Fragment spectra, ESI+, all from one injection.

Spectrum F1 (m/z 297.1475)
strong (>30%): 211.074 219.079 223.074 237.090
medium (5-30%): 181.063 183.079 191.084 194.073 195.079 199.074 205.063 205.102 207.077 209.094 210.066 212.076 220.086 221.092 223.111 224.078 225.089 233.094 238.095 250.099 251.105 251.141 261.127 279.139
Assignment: Composition C19H21O3+; not identified further. It comes off at 3.7 min.
Fragment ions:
- 181.063 = C13H9O+
- 183.079 = C13H11O+
- 191.084 = C15H11+
- 195.079 = C14H11O+
- 199.074 = C13H11O2+ (loss of C6H10O)
- 205.102 = C16H13+ (loss of C3H8O3)
- 207.077 = C15H11O+ (loss of C4H10O2)
- 209.094 = C15H13O+ (loss of C4H8O2)
- 211.074 = C14H11O2+ (loss of C5H10O)
- 219.079 = C16H11O+ (loss of C3H10O2)
- 221.092 = C16H13O+ (loss of C3H8O2)
- 223.074 = C15H11O2+ (loss of C4H10O)
- 223.111 = C16H15O+ (loss of C3H6O2)
- 225.089 = C15H13O2+ (loss of C4H8O)
- 233.094 = C17H13O+ (loss of C2H8O2)
- 237.090 = C16H13O2+ (loss of C3H8O)
- 251.105 = C17H15O2+ (loss of C2H6O)
- 251.141 = C18H19O+ (loss of CH2O2)
- 261.127 = C19H17O+ (loss of 2 H2O)
- 279.139 = C19H19O2+ (loss of H2O)

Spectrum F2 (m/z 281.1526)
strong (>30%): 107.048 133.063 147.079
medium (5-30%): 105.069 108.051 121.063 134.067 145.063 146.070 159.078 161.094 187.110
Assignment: Composition C19H21O2+; not identified further. It comes off at 3.9 min.
Fragment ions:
- 105.069 = C8H9+
- 107.048 = C7H7O+
- 121.063 = C8H9O+
- 133.063 = C9H9O+
- 145.063 = C10H9O+
- 147.079 = C10H11O+
- 159.078 = C11H11O+
- 161.094 = C11H13O+
- 187.110 = C13H15O+ (loss of C6H6O)

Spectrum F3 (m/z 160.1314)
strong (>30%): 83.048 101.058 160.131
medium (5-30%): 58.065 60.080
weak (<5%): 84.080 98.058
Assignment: Composition C8H18NO2+; not identified further. It comes off at 0.3 min.
Fragment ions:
- 58.065 = C3H8N+
- 60.080 = C3H10N+
- 83.048 = C5H7O+ (loss of C3H11NO)
- 84.080 = C5H10N+ (loss of C3H8O2)
- 98.058 = C5H8NO+ (loss of C3H10O)
- 101.058 = C5H9O2+ (loss of C3H9N)
- 160.131 = C8H18NO2+ precursor

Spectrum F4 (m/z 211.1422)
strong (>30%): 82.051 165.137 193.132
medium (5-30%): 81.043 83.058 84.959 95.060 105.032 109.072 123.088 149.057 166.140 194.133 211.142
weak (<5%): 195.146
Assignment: Ion C11H19N2O2+, likely [M+H]+ of C11H18N2O2; structure open. Likely class: Fatty Acyls. It comes off at 2.3 min.
Fragment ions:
- 81.043 = C4H5N2+
- 83.058 = C4H7N2+
- 95.060 = C5H7N2+
- 105.032 = C7H5O+
- 165.137 = C10H17N2+ (loss of CH2O2)
- 193.132 = C11H17N2O+ (loss of H2O)
- 211.142 = C11H19N2O2+ precursor
Possible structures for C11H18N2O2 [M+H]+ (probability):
- 8-(1H-imidazol-5-yl)octanoic acid, O=C(O)CCCCCCCc1cnc[nH]1, p=0.44
- none of these, p=0.56

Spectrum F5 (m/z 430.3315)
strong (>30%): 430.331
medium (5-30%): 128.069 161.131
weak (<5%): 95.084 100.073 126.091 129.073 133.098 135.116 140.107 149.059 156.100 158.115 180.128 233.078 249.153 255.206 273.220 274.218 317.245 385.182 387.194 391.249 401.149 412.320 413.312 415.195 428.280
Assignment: Composition C27H44NO3+; not identified further. Likely class: Steroids and steroid derivatives. It comes off at 4.0 min.
Fragment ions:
- 95.084 = C7H11+
- 126.091 = C7H12NO+
- 128.069 = C6H10NO2+
- 133.098 = C10H13+
- 135.116 = C10H15+
- 140.107 = C8H14NO+
- 149.059 = C9H9O2+
- 156.100 = C8H14NO2+
- 158.115 = C8H16NO2+
- 161.131 = C12H17+
- 255.206 = C19H27+
- 273.220 = C19H29O+
- 274.218 = C18H28NO+
- 317.245 = C21H33O2+
- 412.320 = C27H42NO2+ (loss of H2O)
- 430.331 = C27H44NO3+ precursor

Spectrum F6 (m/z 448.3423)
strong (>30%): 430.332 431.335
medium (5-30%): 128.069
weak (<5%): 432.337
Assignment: Composition C27H46NO4+; not identified further. Likely class: Steroids and steroid derivatives. It comes off at 4.0 min.
Fragment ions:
- 128.069 = C6H10NO2+
- 430.332 = C27H44NO3+ (loss of H2O)

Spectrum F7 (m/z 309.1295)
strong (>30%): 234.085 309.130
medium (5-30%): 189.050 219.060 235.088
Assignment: Ion C14H22NaO6+, likely [M+Na]+ of C14H22O6; structure open. It comes off at 3.1 min.
Fragment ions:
- 189.050 = C9H10NaO3+
- 219.060 = C10H12NaO4+ (loss of C4H10O2)
- 309.130 = C14H22NaO6+ precursor
Possible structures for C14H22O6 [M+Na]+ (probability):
- COc1cc(CCCO)cc(OC)c1OC(CO)CO, p=0.48
- none of these, p=0.52

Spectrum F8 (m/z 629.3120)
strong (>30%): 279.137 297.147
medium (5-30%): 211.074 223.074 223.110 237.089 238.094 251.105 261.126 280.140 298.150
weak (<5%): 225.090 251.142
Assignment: Composition C38H45O8+; not identified further. It comes off at 3.6 min.
Fragment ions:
- 211.074 = C14H11O2+
- 223.074 = C15H11O2+
- 223.110 = C16H15O+
- 225.090 = C15H13O2+
- 237.089 = C16H13O2+
- 251.105 = C17H15O2+
- 251.142 = C18H19O+
- 261.126 = C19H17O+
- 279.137 = C19H19O2+
- 297.147 = C19H21O3+

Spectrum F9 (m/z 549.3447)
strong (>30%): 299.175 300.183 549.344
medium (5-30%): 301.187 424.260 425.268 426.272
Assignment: Not annotated. It comes off at 4.4 min.

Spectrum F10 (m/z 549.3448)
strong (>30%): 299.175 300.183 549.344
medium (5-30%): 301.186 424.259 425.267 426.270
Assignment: No confident match or formula. It comes off at 4.4 min.

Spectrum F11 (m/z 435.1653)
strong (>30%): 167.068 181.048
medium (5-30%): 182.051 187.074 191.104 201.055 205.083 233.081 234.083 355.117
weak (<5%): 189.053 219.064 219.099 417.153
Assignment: Ion C22H27O9+, likely [M+H]+ of C22H26O9; structure open. Likely class: Furanoid lignans. It comes off at 3.7 min.
Fragment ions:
- 167.068 = C9H11O3+
- 181.048 = C9H9O4+
- 187.074 = C12H11O2+
- 189.053 = C11H9O3+
- 191.104 = C12H15O2+
- 201.055 = C12H9O3+
- 205.083 = C12H13O3+
- 219.064 = C12H11O4+
- 219.099 = C13H15O3+
- 233.081 = C13H13O4+
- 355.117 = C20H19O6+ (loss of C2H8O3)
- 417.153 = C22H25O8+ (loss of H2O)
Possible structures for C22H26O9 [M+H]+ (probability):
- Ciwujiatone, COc1cc(C(=O)C2COC(c3cc(OC)c(O)c(OC)c3)C2CO)cc(OC)c1O, p=0.45
- COc1cc(C2OCC3C2COC3(O)c2cc(OC)c(O)c(OC)c2)cc(OC)c1O (in silico), p=0.03
- none of these, p=0.52

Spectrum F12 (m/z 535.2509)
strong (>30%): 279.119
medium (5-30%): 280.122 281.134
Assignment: Ion C26H40NaO10+, likely [2M+Na]+ of C13H20O5; structure open. Another ion of the same compound would help confirm this. It comes off at 2.8 min.

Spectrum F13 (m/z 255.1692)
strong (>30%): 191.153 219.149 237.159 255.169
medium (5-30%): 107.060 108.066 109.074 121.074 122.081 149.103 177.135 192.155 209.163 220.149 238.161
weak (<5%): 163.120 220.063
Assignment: Composition C13H23N2O3+; not identified further. It comes off at 2.6 min.
Fragment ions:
- 107.060 = C6H7N2+
- 108.066 = C3H10NO3+
- 109.074 = C6H9N2+
- 121.074 = C7H9N2+
- 122.081 = C4H12NO3+
- 191.153 = C12H19N2+ (loss of CH2O2 + H2O)
- 209.163 = C12H21N2O+ (loss of CH2O2)
- 219.149 = C13H19N2O+ (loss of 2 H2O)
- 237.159 = C13H21N2O2+ (loss of H2O)
- 255.169 = C13H23N2O3+ precursor
Possible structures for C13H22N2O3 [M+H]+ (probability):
- O=C(O)CCCCCCCCC(O)c1cnc[nH]1 (in silico), p=0.11
- none of these, p=0.89

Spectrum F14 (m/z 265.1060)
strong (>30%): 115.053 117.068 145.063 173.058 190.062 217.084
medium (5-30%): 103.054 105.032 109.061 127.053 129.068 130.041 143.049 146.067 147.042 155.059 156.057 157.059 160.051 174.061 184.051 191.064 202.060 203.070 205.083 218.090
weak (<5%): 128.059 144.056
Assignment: Composition C14H17O5+; not identified further. It comes off at 4.0 min.
Fragment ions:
- 103.054 = C8H7+
- 105.032 = C7H5O+
- 115.053 = C9H7+
- 117.068 = C9H9+
- 127.053 = C10H7+
- 129.068 = C10H9+
- 143.049 = C10H7O+
- 145.063 = C10H9O+
- 147.042 = C9H7O2+
- 173.058 = C11H9O2+ (loss of C3H8O3)
- 203.070 = C12H11O3+ (loss of C2H6O2)
- 205.083 = C12H13O3+ (loss of C2H4O2)
- 217.084 = C13H13O3+ (loss of CH4O2)
Possible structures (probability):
- COC(=O)C=CC=Cc1cc(OC)c(O)c(OC)c1 as [M+H]+, p=0.06
- COc1cc(C2OCC3C(O)OCC23)cc(OC)c1O as [M+H-H2O]+, p=0.05
- none of these, p=0.89

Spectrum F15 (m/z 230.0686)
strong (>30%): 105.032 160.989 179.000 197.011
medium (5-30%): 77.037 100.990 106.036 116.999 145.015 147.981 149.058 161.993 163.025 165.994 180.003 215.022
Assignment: Not annotated. It comes off at 3.8 min.

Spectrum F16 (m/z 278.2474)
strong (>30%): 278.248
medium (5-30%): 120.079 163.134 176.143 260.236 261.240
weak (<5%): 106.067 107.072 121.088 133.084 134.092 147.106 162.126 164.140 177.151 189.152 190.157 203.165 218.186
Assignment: Level 4: C18H31NO | [M+H]+. It comes off at 4.2 min.
Fragment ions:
- 120.079 = C8H10N+
- 162.126 = C11H16N+
- 176.143 = C12H18N+
- 190.157 = C13H20N+ (loss of C5H12O)
- 260.236 = C18H30N+ (loss of H2O)
- 278.248 = C18H32NO+ precursor

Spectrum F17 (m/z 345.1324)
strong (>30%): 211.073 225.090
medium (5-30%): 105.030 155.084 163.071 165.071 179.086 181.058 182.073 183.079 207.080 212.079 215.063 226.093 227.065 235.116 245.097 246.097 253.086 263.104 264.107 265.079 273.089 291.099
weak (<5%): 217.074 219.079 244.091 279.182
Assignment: Ion C19H21O6+, likely [M+H]+ of C19H20O6; structure open. It comes off at 3.2 min.
Fragment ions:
- 155.084 = C12H11+
- 179.086 = C14H11+
- 183.079 = C13H11O+
- 207.080 = C15H11O+
- 211.073 = C14H11O2+
- 219.079 = C16H11O+
- 225.090 = C15H13O2+
- 245.097 = C18H13O+
- 253.086 = C16H13O3+ (loss of C3H8O3)
- 263.104 = C18H15O2+ (loss of CH6O4)
- 273.089 = C19H13O2+ (loss of H8O4)
- 291.099 = C19H15O3+ (loss of 3 H2O)
Possible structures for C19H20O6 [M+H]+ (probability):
- carpinontriol B, O=C1CCc2ccc(O)c(c2)-c2cc(ccc2O)CC(O)C(O)C1O, p=0.14
- Carpinontriol A, O=C1CC(O)C(O)Cc2ccc(O)c(c2)-c2cc(ccc2O)CC1O, p=0.11
- O=C1CC(O)Cc2ccc(O)c(c2)-c2cc(ccc2O)CC(O)C1O, p=0.05
- none of these, p=0.70

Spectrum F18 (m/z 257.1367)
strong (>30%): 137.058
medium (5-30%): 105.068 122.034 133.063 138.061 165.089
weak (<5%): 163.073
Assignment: Ion C13H21O5+, likely [M+H]+ of C13H20O5; structure open. It comes off at 2.8 min.
Fragment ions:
- 105.068 = C8H9+
- 133.063 = C9H9O+
- 137.058 = C8H9O2+
- 163.073 = C10H11O2+ (loss of C3H10O3)
- 165.089 = C10H13O2+ (loss of C3H8O3)
Possible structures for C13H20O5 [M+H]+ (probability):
- 2-[4-(3-Hydroxypropyl)-2-methoxyphenoxy]-1,3-propanediol, COc1cc(CCCO)ccc1OC(CO)CO, p=0.50
- none of these, p=0.50

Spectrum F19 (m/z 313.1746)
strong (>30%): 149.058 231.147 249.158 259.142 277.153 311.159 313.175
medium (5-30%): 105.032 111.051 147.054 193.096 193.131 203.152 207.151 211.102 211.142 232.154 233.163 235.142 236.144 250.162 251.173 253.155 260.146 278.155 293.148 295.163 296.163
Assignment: Composition C15H25N2O5+; not identified further. It comes off at 2.7 min.
Fragment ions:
- 105.032 = C7H5O+
- 147.054 = C8H7N2O+
- 149.058 = C9H9O2+
- 193.096 = C10H13N2O2+
- 193.131 = C11H17N2O+
- 203.152 = C13H19N2+
- 211.142 = C11H19N2O2+
- 231.147 = C14H19N2O+ (loss of CH6O4)
- 232.154 = C11H22NO4+ (loss of C4H3NO)
- 233.163 = C14H21N2O+ (loss of CH4O4)
- 235.142 = C13H19N2O2+ (loss of C2H6O3)
- 249.158 = C14H21N2O2+ (loss of CH2O2 + H2O)
- 251.173 = C14H23N2O2+ (loss of CH2O3)
- 253.155 = C13H21N2O3+ (loss of C2H4O2)
- 259.142 = C15H19N2O2+ (loss of 3 H2O)
- 277.153 = C15H21N2O3+ (loss of 2 H2O)
- 295.163 = C15H23N2O4+ (loss of H2O)
- 313.175 = C15H25N2O5+ precursor

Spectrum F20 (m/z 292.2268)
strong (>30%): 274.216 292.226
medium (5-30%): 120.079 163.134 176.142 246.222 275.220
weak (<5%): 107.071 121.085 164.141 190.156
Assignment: Composition C18H30NO2+; not identified further. It comes off at 4.1 min.
Fragment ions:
- 120.079 = C8H10N+
- 164.141 = C11H18N+
- 176.142 = C12H18N+
- 190.156 = C13H20N+
- 246.222 = C17H28N+ (loss of CH2O2)
- 274.216 = C18H28NO+ (loss of H2O)
- 292.226 = C18H30NO2+ precursor

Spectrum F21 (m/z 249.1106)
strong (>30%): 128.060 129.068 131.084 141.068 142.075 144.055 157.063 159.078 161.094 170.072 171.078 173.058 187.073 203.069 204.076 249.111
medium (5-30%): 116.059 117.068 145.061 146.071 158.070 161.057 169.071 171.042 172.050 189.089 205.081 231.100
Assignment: Composition C14H17O4+; not identified further. It comes off at 3.3 min.
Fragment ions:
- 117.068 = C9H9+
- 129.068 = C10H9+
- 131.084 = C10H11+
- 141.068 = C11H9+
- 157.063 = C11H9O+ (loss of C3H8O3)
- 159.078 = C11H11O+ (loss of C3H6O3)
- 161.057 = C10H9O2+ (loss of C4H8O2)
- 161.094 = C11H13O+ (loss of C3H4O3)
- 171.042 = C11H7O2+ (loss of C3H10O2)
- 171.078 = C12H11O+ (loss of C2H6O3)
- 173.058 = C11H9O2+ (loss of C3H8O2)
- 187.073 = C12H11O2+ (loss of C2H6O2)
- 189.089 = C12H13O2+ (loss of C2H4O2)
- 203.069 = C12H11O3+ (loss of C2H6O)
- 231.100 = C14H15O3+ (loss of H2O)
- 249.111 = C14H17O4+ precursor

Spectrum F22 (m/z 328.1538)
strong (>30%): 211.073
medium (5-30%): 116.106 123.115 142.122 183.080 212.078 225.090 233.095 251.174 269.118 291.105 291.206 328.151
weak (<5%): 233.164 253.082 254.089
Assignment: Composition C19H22NO4+; not identified further. It comes off at 3.0 min.
Fragment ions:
- 116.106 = C6H14NO+
- 123.115 = C9H15+
- 142.122 = C8H16NO+
- 183.080 = C13H11O+
- 211.073 = C14H11O2+
- 225.090 = C15H13O2+
- 233.095 = C17H13O+ (loss of C2H9NO3)
- 253.082 = C16H13O3+ (loss of C3H9NO)
- 269.118 = C17H17O3+ (loss of C2H5NO)
- 328.151 = C19H22NO4+ precursor

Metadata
Species: Homo sapiens
Instrument: maXis
Sample: clinical group: pregnant; material: rectal swab; treatment: before probiotic supplement; method: C18 RP-UHPLC, positive, Bruker maXis Impact
Data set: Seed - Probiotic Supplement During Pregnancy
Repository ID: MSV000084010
